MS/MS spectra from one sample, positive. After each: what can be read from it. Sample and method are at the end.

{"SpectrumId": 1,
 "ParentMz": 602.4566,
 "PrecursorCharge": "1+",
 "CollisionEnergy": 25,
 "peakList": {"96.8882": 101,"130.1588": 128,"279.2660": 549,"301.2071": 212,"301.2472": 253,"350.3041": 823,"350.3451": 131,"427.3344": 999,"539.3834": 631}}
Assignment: Unknown. Observed at 5.2 min.

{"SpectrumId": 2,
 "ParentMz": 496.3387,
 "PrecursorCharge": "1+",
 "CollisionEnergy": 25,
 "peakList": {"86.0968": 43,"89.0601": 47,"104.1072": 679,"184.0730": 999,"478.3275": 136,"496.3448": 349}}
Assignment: Level 3: LPC 16:0 | C24H50NO7P | [M+H]+. Observed at 5.2 min.
Peak assignments: 86.0968 C5H12N+; 104.1072 C5H14NO+; 184.0730 C5H15NO4P+; 496.3448 C24H51NO7P+ precursor

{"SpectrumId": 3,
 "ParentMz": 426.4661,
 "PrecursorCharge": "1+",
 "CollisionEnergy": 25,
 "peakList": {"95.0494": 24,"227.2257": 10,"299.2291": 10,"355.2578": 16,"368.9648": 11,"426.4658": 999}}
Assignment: Unknown. Observed at 5.2 min.

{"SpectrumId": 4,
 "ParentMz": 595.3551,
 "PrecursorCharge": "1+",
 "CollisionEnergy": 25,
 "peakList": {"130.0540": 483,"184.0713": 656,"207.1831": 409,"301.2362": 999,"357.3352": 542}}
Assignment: Unknown. Observed at 5.2 min.

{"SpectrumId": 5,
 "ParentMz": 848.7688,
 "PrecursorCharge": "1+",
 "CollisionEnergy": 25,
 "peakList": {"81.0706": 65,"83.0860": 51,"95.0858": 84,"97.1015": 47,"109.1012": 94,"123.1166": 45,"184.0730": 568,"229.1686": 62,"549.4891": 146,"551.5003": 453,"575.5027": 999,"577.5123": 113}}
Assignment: Lipid: TG 50:2 (C53H98O6, [M+NH4]+). Observed at 5.2 min.
Peak assignments: 81.0706 C6H9+; 83.0860 C6H11+; 95.0858 C7H11+; 97.1015 C7H13+; 109.1012 C8H13+; 123.1166 C9H15+; 549.4891 C35H65O4+; 575.5027 C37H67O4+

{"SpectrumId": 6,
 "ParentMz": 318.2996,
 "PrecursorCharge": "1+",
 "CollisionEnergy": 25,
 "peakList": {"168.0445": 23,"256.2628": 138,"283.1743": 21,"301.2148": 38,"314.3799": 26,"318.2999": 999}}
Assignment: Ion formula C18H40NO3+; adduct and structure open. (p = 0.99). Observed at 5.2 min.
Peak assignments: 256.2628 C16H34NO+; 318.2999 C18H40NO3+ precursor

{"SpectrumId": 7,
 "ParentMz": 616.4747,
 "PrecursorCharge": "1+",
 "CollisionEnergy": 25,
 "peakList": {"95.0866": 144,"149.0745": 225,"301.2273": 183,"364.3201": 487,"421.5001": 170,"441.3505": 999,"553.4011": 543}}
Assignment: No annotation. Observed at 5.2 min.

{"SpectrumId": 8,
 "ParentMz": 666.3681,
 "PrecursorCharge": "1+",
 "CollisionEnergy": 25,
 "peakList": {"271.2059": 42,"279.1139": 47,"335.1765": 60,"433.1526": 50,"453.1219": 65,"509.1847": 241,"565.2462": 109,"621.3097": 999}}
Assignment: No annotation. Observed at 5.2 min.

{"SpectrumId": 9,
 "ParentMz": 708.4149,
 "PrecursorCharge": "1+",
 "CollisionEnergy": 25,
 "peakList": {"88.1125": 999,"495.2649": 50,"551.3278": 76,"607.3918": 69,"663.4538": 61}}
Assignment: Unassigned. Observed at 5.2 min.

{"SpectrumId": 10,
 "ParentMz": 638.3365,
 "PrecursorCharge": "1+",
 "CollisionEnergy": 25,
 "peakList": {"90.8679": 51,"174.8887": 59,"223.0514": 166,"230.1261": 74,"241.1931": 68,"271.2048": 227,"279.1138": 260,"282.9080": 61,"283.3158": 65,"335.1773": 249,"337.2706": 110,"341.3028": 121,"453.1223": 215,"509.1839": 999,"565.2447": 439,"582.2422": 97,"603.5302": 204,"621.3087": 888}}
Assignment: Ion formula C33H54NO7P2+; adduct and structure open. This ion alone may not settle the call. (p = 0.93). Observed at 5.2 min.
Peak assignments: 223.0514 C11H12O3P+; 335.1773 C19H28O3P+; 453.1223 C21H27O7P2+; 509.1839 C25H35O7P2+; 621.3087 C33H51O7P2+

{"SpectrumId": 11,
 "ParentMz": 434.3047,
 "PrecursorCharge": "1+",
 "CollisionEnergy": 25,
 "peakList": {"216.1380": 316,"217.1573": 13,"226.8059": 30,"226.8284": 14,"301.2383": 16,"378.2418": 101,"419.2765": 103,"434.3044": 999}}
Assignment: No confident match or formula. Observed at 5.2 min.

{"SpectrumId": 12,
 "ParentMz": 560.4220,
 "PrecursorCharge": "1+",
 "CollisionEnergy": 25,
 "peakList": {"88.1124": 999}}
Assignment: Unknown. Observed at 5.2 min.

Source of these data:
Sample origin: Mus musculus
Acquired on: Thermo Q Exactive Plus Orbitrap
Time: 3 h NAC
Method: positive mode, reversed phase C18
Treatment: 24 h fasting then N-acetylcysteine
Material: liver
Genotype: wild type
Run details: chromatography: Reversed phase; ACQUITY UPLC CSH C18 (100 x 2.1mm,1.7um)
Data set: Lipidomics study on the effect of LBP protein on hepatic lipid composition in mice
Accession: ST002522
